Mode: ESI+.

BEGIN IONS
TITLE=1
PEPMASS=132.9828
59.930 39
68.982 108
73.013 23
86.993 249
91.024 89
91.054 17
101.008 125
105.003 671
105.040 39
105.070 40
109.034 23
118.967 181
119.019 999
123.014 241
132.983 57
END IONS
No annotation. Elutes at 24.3 min.

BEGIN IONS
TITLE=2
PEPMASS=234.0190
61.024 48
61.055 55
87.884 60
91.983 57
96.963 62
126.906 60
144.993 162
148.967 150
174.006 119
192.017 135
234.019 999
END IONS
Unassigned. Elutes at 24.3 min.

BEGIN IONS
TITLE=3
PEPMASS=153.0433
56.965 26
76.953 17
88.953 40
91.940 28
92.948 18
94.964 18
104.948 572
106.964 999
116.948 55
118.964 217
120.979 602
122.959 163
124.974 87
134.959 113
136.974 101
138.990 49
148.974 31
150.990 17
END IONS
No annotation. Elutes at 24.4 min.

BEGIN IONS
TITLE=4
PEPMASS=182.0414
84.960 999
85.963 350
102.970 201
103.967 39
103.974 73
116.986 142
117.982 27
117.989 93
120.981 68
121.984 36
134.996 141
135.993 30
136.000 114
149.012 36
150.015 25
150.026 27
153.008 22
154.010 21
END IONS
No annotation. Elutes at 24.5 min.

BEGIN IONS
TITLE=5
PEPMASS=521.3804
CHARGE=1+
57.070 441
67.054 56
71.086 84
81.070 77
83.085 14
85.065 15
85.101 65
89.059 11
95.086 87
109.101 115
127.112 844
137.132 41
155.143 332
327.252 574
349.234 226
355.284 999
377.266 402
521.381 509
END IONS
Likely formula C29H54O6 ([M+Na]+, ion C29H54NaO6+). Class: Glycerolipids. Elutes at 24.5 min.
Peaks:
- 57.070 C4H9+
- 67.054 C5H7+
- 71.086 C5H11+
- 81.070 C6H9+
- 85.101 C6H13+
- 95.086 C7H11+
- 109.101 C8H13+
- 127.112 C8H15O+
- 137.132 C10H17+
- 155.143 C10H19O+
- 327.252 C19H35O4+
- 349.234 C19H34NaO4+
- 377.266 C21H38NaO4+
- 521.381 precursor

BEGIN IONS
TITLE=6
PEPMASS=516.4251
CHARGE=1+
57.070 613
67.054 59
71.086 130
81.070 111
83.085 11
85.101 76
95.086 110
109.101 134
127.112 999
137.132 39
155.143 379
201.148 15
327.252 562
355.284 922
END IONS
Likely formula C29H54O6 ([M+NH4]+, ion C29H58NO6+). Class: Glycerolipids. Elutes at 24.5 min.
Peaks:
- 57.070 C4H9+
- 67.054 C5H7+
- 71.086 C5H11+
- 81.070 C6H9+
- 85.101 C6H13+
- 95.086 C7H11+
- 109.101 C8H13+
- 127.112 C8H15O+
- 155.143 C10H19O+
- 327.252 C19H35O4+
- 355.284 C21H39O4+

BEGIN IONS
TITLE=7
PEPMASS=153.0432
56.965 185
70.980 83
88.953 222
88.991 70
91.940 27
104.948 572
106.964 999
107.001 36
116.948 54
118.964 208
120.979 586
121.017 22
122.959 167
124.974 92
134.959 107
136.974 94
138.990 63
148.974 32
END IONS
Not annotated. Elutes at 24.6 min.

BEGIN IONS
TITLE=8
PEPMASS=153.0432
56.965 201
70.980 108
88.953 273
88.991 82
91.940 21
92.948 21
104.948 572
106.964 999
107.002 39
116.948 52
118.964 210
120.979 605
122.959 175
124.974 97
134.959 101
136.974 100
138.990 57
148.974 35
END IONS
No confident match or formula. Elutes at 24.7 min.

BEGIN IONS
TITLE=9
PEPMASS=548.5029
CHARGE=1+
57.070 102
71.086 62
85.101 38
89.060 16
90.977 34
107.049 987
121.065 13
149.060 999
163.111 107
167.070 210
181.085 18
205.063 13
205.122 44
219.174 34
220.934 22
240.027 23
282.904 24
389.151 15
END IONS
Irganox 1076, CCCCCCCCCCCCCCCCCCOC(=O)CCc1cc(C(C)(C)C)c(O)c(C(C)(C)C)c1 or a close isomer (C35H62O3, [M+NH4]+). Class: Fatty Acyls. Elutes at 24.9 min.
Peaks:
- 57.070 C4H9+
- 71.086 C5H11+
- 107.049 C7H7O+
- 149.060 C9H9O2+
- 163.111 C11H15O+
- 167.070 C9H11O3+
- 205.122 C13H17O2+
Ranked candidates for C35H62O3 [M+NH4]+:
- Irganox 1076, CCCCCCCCCCCCCCCCCCOC(=O)CCc1cc(C(C)(C)C)c(O)c(C(C)(C)C)c1 0.41
- something else 0.59

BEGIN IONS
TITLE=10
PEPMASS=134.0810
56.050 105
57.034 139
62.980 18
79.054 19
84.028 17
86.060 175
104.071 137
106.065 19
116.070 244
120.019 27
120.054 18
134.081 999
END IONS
No annotation. Elutes at 25.0 min.

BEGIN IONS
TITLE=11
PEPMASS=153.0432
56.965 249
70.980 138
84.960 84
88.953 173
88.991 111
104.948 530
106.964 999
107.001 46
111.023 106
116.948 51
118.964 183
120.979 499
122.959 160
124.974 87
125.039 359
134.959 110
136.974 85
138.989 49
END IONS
No annotation. Elutes at 25.3 min.

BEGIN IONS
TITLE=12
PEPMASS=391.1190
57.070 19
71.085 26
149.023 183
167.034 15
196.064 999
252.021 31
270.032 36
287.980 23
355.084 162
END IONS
Unassigned. Elutes at 25.4 min.

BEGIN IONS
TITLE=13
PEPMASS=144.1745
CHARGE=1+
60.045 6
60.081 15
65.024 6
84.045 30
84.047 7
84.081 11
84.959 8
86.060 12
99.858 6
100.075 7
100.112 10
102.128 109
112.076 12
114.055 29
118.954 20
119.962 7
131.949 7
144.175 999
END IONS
Likely formula C9H21N ([M+H]+, ion C9H22N+). Class: Organonitrogen compounds. Elutes at 25.9 min.
Peaks:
- 60.081 C3H10N+ loss of C6H12
- 100.112 C6H14N+ loss of C3H8
- 102.128 C6H16N+ loss of C3H6
- 144.175 precursor
Ranked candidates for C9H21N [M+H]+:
- Tripropylamine, CCCN(CCC)CCC 0.57
- something else 0.43

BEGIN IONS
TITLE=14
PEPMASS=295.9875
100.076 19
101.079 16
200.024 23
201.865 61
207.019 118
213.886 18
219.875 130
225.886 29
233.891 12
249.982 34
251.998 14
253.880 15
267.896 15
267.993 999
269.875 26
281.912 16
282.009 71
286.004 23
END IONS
No annotation. Elutes at 26.6 min.

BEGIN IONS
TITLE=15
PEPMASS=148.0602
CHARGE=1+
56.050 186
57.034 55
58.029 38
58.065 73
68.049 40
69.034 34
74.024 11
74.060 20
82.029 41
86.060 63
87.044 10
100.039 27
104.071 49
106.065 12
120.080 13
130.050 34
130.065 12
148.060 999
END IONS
Likely formula C5H9NO4 ([M+H]+, ion C5H10NO4+). Elutes at 26.8 min.
Peaks:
- 56.050 C3H6N+ loss of C2H4O4
- 57.034 C3H5O+ loss of C2H5NO3
- 58.029 C2H4NO+ loss of C3H6O3
- 58.065 C3H8N+ loss of C2H2O4
- 68.049 C4H6N+ loss of CH4O4
- 69.034 C4H5O+ loss of CH5NO3
- 74.024 C2H4NO2+ loss of C3H6O2
- 74.060 C3H8NO+ loss of C2H2O3
- 82.029 C4H4NO+ loss of CH6O3
- 86.060 C4H8NO+ loss of CH2O3
- 87.044 C4H7O2+ loss of CH3NO2
- 100.039 C4H6NO2+ loss of CH4O2
- 104.071 C4H10NO2+ loss of CO2
- 130.050 C5H8NO3+ loss of H2O
- 148.060 precursor
Ranked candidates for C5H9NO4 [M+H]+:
- 4,4-bis(hydroxymethyl)-1,3-oxazolidin-2-one, O=C1NC(CO)(CO)CO1 0.06
- 5-[(1R)-1,2-dihydroxyethyl]-1,3-oxazolidin-2-one, O=C1NCC(C(O)CO)O1 0.04
- 4,5-bis(hydroxymethyl)-1,3-oxazolidin-2-one, O=C1NC(CO)C(CO)O1 0.04
- 5,5-bis(hydroxymethyl)-1,3-oxazolidin-2-one, O=C1NCC(CO)(CO)O1 0.03
- something else 0.83

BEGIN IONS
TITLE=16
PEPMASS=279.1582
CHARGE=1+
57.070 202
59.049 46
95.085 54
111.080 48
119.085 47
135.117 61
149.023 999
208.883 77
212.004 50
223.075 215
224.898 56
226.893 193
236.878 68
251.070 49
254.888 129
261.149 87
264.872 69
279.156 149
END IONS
Likely formula C16H22O4 ([M+H]+, ion C16H23O4+). Class: Benzene and substituted derivatives. Elutes at 27.2 min.
Peaks:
- 57.070 C4H9+
- 59.049 C3H7O+
- 95.085 C7H11+
- 111.080 C7H11O+
- 119.085 C9H11+
- 135.117 C10H15+
- 149.023 C8H5O3+
- 261.149 C16H21O3+ loss of H2O
- 279.156 precursor
Ranked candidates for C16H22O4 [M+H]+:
- Dibutyl phthalate, CCCCOC(=O)c1ccccc1C(=O)OCCCC 0.35
- Diisobutyl phthalate, CC(C)COC(=O)c1ccccc1C(=O)OCC(C)C 0.07
- something else 0.58

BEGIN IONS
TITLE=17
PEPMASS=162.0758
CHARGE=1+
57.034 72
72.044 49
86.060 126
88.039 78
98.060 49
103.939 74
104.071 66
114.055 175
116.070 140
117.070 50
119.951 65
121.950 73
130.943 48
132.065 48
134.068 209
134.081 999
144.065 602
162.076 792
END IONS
Likely formula C6H11NO4 ([M+H]+, ion C6H12NO4+). Elutes at 27.9 min.
Peaks:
- 57.034 C3H5O+
- 72.044 C3H6NO+ loss of C3H6O3
- 86.060 C4H8NO+ loss of C2H4O3
- 88.039 C3H6NO2+ loss of C3H6O2
- 98.060 C5H8NO+ loss of CH2O2 + H2O
- 104.071 C4H10NO2+ loss of C2H2O2
- 114.055 C5H8NO2+ loss of CH4O2
- 116.070 C5H10NO2+ loss of CH2O2
- 132.065 C5H10NO3+ loss of CH2O
- 134.081 C5H12NO3+ loss of CO
- 144.065 C6H10NO3+ loss of H2O
- 162.076 precursor

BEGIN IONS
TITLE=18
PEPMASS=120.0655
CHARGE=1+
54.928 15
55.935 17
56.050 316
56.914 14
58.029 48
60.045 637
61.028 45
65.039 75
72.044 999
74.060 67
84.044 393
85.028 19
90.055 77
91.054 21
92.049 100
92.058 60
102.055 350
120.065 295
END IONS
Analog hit: Glucosamine | NC1C(O)OC(CO)C(O)C1O | [M+H-H2O]+ | delta -42.0106 | -C2H2O. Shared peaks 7, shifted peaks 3. That gives C4H10NO3+. Treat the relationship as a lead only. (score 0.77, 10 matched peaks). Elutes at 27.9 min.
Peaks:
- 56.050 C3H6N+ loss of CH2O2 + H2O
- 58.029 C2H4NO+ loss of C2H6O2
- 60.045 C2H6NO+ loss of C2H4O2
- 61.028 C2H5O2+ loss of C2H5NO
- 72.044 C3H6NO+ loss of CH4O2
- 74.060 C3H8NO+ loss of CH2O2
- 84.044 C4H6NO+ loss of 2 H2O
- 85.028 C4H5O2+ loss of H2O + NH3
- 90.055 C3H8NO2+ loss of CH2O
- 102.055 C4H8NO2+ loss of H2O
- 120.065 precursor

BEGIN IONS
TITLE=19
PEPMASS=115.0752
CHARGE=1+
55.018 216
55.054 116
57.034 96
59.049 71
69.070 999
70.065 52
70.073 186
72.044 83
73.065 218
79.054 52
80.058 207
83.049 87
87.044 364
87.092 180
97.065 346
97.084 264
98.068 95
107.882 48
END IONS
Likely formula C6H10O2 ([M+H]+, ion C6H11O2+). Elutes at 28.1 min.
Peaks:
- 55.018 C3H3O+ loss of C3H8O
- 55.054 C4H7+ loss of C2H4O2
- 57.034 C3H5O+ loss of C3H6O
- 59.049 C3H7O+ loss of C3H4O
- 69.070 C5H9+ loss of CH2O2
- 73.065 C4H9O+ loss of C2H2O
- 79.054 C6H7+ loss of 2 H2O
- 83.049 C5H7O+ loss of CH4O
- 87.044 C4H7O2+ loss of C2H4
- 97.065 C6H9O+ loss of H2O
Ranked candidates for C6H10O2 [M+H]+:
- Caprolactone, O=C1CCCCCO1 0.26
- 3-hexenoic acid, CCC=CCC(=O)O 0.09
- 5-Hexanolide, CC1CCCC(=O)O1 0.04
- 4-Methyl-2-pentenoic acid, CC(C)C=CC(=O)O 0.04
- something else 0.57

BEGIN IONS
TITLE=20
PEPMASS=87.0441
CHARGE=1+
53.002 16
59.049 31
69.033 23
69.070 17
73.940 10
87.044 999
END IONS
Likely formula C4H6O2 ([M+H]+, ion C4H7O2+). Elutes at 28.1 min.
Peaks:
- 53.002 C3HO+ loss of CH6O
- 59.049 C3H7O+ loss of CO
- 69.033 C4H5O+ loss of H2O
- 87.044 precursor
Ranked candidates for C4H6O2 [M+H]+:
- gamma-Butyrolactone, O=C1CCCO1 0.16
- CC(=O)C(C)=O 0.07
- Crotonic acid, CC=CC(=O)O 0.06
- something else 0.71

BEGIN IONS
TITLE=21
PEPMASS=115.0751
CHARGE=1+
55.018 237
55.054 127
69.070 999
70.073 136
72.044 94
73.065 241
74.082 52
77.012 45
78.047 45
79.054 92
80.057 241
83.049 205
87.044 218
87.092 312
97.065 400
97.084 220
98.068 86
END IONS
Likely formula C6H10O2 ([M+H]+, ion C6H11O2+). Elutes at 28.9 min.
Peaks:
- 55.018 C3H3O+ loss of C3H8O
- 55.054 C4H7+ loss of C2H4O2
- 69.070 C5H9+ loss of CH2O2
- 73.065 C4H9O+ loss of C2H2O
- 79.054 C6H7+ loss of 2 H2O
- 83.049 C5H7O+ loss of CH4O
- 87.044 C4H7O2+ loss of C2H4
- 97.065 C6H9O+ loss of H2O
Ranked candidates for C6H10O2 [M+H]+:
- Caprolactone, O=C1CCCCCO1 0.26
- 3-hexenoic acid, CCC=CCC(=O)O 0.09
- 5-Hexanolide, CC1CCCC(=O)O1 0.04
- 4-Methyl-2-pentenoic acid, CC(C)C=CC(=O)O 0.04
- something else 0.57

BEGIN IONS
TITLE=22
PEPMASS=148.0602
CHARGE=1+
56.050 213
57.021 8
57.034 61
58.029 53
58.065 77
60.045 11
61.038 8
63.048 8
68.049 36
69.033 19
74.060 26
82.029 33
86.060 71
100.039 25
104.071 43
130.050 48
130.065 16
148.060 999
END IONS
Likely formula C5H9NO4 ([M+H]+, ion C5H10NO4+). Elutes at 28.9 min.
Peaks:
- 56.050 C3H6N+ loss of C2H4O4
- 57.034 C3H5O+ loss of C2H5NO3
- 58.029 C2H4NO+ loss of C3H6O3
- 58.065 C3H8N+ loss of C2H2O4
- 60.045 C2H6NO+ loss of C3H4O3
- 68.049 C4H6N+ loss of CH4O4
- 69.033 C4H5O+ loss of CH5NO3
- 74.060 C3H8NO+ loss of C2H2O3
- 82.029 C4H4NO+ loss of CH6O3
- 86.060 C4H8NO+ loss of CH2O3
- 100.039 C4H6NO2+ loss of CH4O2
- 104.071 C4H10NO2+ loss of CO2
- 130.050 C5H8NO3+ loss of H2O
- 148.060 precursor
Ranked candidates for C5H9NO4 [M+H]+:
- 4,4-bis(hydroxymethyl)-1,3-oxazolidin-2-one, O=C1NC(CO)(CO)CO1 0.06
- 5-[(1R)-1,2-dihydroxyethyl]-1,3-oxazolidin-2-one, O=C1NCC(C(O)CO)O1 0.04
- 4,5-bis(hydroxymethyl)-1,3-oxazolidin-2-one, O=C1NC(CO)C(CO)O1 0.04
- 5,5-bis(hydroxymethyl)-1,3-oxazolidin-2-one, O=C1NCC(CO)(CO)O1 0.03
- something else 0.83

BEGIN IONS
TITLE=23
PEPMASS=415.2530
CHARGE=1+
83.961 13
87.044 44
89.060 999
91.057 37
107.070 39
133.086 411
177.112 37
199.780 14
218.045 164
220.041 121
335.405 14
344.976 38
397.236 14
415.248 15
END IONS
Nonaethylene glycol, OCCOCCOCCOCCOCCOCCOCCOCCOCCO or a close isomer (C18H38O10, [M+H]+). Class: Organooxygen compounds. Elutes at 28.9 min.
Peaks:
- 87.044 C4H7O2+
- 89.060 C4H9O2+
- 133.086 C6H13O3+
Ranked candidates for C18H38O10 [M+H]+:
- Nonaethylene glycol, OCCOCCOCCOCCOCCOCCOCCOCCOCCO 0.45
- something else 0.55

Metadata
Instrument: Q Exactive HF
Study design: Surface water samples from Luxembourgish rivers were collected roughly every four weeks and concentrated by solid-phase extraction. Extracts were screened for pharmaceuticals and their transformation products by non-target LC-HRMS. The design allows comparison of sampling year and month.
Setting: river, Luxembourg monitoring
Method: LC-HRMS Q Exactive HF, positive mode
Extract: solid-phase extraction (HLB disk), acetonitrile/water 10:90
Material: river surface water
Dataset: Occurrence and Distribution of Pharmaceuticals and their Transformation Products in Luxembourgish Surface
